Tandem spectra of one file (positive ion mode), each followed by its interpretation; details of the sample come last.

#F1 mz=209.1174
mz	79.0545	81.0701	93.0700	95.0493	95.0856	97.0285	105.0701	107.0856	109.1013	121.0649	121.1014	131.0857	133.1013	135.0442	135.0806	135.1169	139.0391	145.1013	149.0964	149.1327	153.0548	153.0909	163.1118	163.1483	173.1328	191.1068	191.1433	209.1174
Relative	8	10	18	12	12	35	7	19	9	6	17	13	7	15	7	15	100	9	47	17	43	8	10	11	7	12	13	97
assignment	C6H7+	C6H9+	C7H9+	C6H7O+	C7H11+	C5H5O2+	C8H9+	C8H11+	C8H13+	C8H9O+	C9H13+	C10H11+	C10H13+	C8H7O2+	C9H11O+	C10H15+	C7H7O3+	C11H13+	C10H13O+	-	C8H9O3+	C9H13O2+	C11H15O+	-	-	C12H15O2+	-	C12H17O3+ (precursor)
Composition C12H17O3+; not identified further. Confidence 1.00. RT = 9.3 min

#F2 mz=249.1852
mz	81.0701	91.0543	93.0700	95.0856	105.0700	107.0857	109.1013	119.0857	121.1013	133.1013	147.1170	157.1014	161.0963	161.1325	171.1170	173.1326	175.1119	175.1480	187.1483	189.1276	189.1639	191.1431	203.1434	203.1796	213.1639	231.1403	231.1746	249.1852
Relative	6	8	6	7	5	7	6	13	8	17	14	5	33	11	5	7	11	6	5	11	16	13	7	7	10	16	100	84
assignment	C6H9+	C7H7+	C7H9+	C7H11+	C8H9+	C8H11+	C8H13+	C9H11+	C9H13+	C10H13+	C11H15+	-	C11H13O+	C12H17+	C13H15+	C13H17+	C12H15O+	C13H19+	C14H19+	C13H17O+	C14H21+	C13H19O+	C14H19O+	C15H23+	C16H21+	-	C16H23O+	C16H25O2+ (precursor)
Composition C16H25O2+; not identified further. Confidence 1.00. RT = 9.3 min

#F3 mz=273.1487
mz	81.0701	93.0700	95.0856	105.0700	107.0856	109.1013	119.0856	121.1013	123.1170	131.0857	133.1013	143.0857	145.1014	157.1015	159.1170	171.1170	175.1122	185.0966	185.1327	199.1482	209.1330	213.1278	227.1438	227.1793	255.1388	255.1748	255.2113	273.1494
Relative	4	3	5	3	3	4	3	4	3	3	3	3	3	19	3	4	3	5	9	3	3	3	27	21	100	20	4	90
assignment	-	-	C7H11+	-	-	-	-	-	-	-	-	-	-	C12H13+	-	-	-	C13H13O+	C14H17+	-	-	-	C16H19O+	-	C17H19O2+	-	-	C17H21O3+ (precursor)
Composition C17H21O3+; not identified further. Confidence 1.00. RT = 9.3 min

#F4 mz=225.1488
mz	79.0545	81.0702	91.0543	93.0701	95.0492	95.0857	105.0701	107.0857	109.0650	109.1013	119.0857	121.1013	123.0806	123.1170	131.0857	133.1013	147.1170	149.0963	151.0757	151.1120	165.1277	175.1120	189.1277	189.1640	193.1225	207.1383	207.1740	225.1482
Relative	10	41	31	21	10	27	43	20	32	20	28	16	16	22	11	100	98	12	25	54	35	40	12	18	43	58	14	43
assignment	C6H7+	C6H9+	C7H7+	C7H9+	C6H7O+	C7H11+	C8H9+	C8H11+	C7H9O+	C8H13+	C9H11+	C9H13+	C8H11O+	C9H15+	C10H11+	C10H13+	C11H15+	C10H13O+	C9H11O2+	C10H15O+	C11H17O+	C12H15O+	C13H17O+	-	C12H17O2+	C13H19O2+	-	C13H21O3+ (precursor)
Likely formula C13H20O3 ([M+H]+, ion C13H21O3+). Confidence 0.93. RT = 9.3 min.
Chance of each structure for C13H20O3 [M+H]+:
  Methyl jasmonate, CCC=CCC1C(=O)CCC1CC(=O)OC, p=0.21
  not listed, p=0.79

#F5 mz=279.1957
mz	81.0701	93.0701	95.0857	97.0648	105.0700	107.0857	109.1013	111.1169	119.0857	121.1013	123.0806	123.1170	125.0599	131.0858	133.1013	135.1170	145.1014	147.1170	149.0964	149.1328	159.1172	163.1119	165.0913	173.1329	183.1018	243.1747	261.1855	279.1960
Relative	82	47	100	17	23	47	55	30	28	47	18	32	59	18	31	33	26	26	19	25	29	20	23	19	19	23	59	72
assignment	C6H9+	C7H9+	C7H11+	C6H9O+	C8H9+	C8H11+	C8H13+	C8H15+	C9H11+	C9H13+	C8H11O+	C9H15+	C7H9O2+	C10H11+	C10H13+	C10H15+	C11H13+	C11H15+	C10H13O+	C11H17+	C12H15+	C11H15O+	C10H13O2+	C13H17+	C10H15O3+	C17H23O+	C17H25O2+	C17H27O3+ (precursor)
Composition C17H27O3+; not identified further. Confidence 0.96. RT = 9.3 min

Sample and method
Source given for the study: environmental samples
Acquired on: Q Exactive
Material: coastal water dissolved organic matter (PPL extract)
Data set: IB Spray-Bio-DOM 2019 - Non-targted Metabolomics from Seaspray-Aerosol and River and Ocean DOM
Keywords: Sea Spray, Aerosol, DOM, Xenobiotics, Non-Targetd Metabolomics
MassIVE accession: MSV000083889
